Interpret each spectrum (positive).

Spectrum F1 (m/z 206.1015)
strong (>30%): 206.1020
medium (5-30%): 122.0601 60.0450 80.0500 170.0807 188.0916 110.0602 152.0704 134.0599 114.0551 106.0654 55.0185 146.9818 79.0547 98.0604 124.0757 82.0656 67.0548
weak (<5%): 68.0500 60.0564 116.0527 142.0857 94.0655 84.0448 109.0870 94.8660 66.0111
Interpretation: Likely formula C8H15NO5 ([M+H]+, ion C8H16NO5+). Eluted at 116 s.
Fragment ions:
55.0185 = C3H3O+
60.0450 = C2H6NO+
66.0111 = C4H2O+•
67.0548 = C5H7+
68.0500 = C4H6N+
79.0547 = C6H7+
80.0500 = C5H6N+
82.0656 = C5H8N+
84.0448 = C4H6NO+
94.0655 = C6H8N+
98.0604 = C5H8NO+
106.0654 = C7H8N+
110.0602 = C6H8NO+ (loss of C2H8O4)
114.0551 = C5H8NO2+ (loss of C3H8O3)
122.0601 = C7H8NO+ (loss of CH8O4)
124.0757 = C7H10NO+ (loss of CH6O4)
134.0599 = C8H8NO+ (loss of H8O4)
142.0857 = C7H12NO2+ (loss of CH2O2 + H2O)
152.0704 = C8H10NO2+ (loss of 3 H2O)
170.0807 = C8H12NO3+ (loss of 2 H2O)
188.0916 = C8H14NO4+ (loss of H2O)
206.1020 = C8H16NO5+ (precursor)
Ranked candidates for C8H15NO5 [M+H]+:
Casuarine, OCC1C(O)C(O)C2C(O)C(O)CN12, p=0.13
uniflorine A, OC1CN2CC(O)C(O)C2C(O)C1O, p=0.04
other, p=0.83

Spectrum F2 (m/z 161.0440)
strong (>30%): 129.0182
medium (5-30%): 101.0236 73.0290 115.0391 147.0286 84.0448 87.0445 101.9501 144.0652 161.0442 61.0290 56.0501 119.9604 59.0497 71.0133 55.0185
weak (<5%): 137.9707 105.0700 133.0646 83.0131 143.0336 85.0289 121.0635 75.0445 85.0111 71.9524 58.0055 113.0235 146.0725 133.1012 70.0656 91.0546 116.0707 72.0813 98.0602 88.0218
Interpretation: Ion formula C6H9O5+; adduct and structure open. Eluted at 128 s.
Fragment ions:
55.0185 = C3H3O+
59.0497 = C3H7O+
61.0290 = C2H5O2+
71.0133 = C3H3O2+ (loss of C3H6O3)
73.0290 = C3H5O2+ (loss of C3H4O3)
83.0131 = C4H3O2+ (loss of C2H6O3)
87.0445 = C4H7O2+ (loss of C2H2O3)
101.0236 = C4H5O3+ (loss of C2H4O2)
115.0391 = C5H7O3+ (loss of CH2O2)
129.0182 = C5H5O4+ (loss of CH4O)
147.0286 = C5H7O5+ (loss of CH2)
161.0442 = C6H9O5+ (precursor)

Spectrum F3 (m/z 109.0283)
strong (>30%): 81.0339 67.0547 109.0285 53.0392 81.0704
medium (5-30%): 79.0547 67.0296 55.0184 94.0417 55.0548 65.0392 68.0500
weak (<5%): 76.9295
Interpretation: Ion formula C6H5O2+; adduct and structure open. Eluted at 122 s.
Fragment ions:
53.0392 = C4H5+ (loss of C2O2)
55.0184 = C3H3O+ (loss of C3H2O)
65.0392 = C5H5+ (loss of CO2)
81.0339 = C5H5O+ (loss of CO)
109.0285 = C6H5O2+ (precursor)
Ranked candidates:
5-Hydroxymethyl-2-furancarboxaldehyde, O=Cc1ccc(CO)o1 as [M+H-H2O]+, p=0.35
1,4-benzoquinone, O=C1C=CC(=O)C=C1 as [M+H]+, p=0.04
other, p=0.61

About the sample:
Species: Arabidopsis thaliana
Instrument: Q Exactive
Study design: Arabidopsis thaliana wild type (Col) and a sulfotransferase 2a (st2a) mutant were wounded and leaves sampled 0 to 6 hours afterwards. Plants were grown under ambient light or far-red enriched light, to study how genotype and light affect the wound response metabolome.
Material: leaves
Treatment: wounding
Time: 1 h after wounding
Extract: methanol-water (1:1)
Method: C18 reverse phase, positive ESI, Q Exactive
Genotype: wild type (Col)
Setting: ambient light
Study: Athaliana WT mutant 0-6h positive mode
Repository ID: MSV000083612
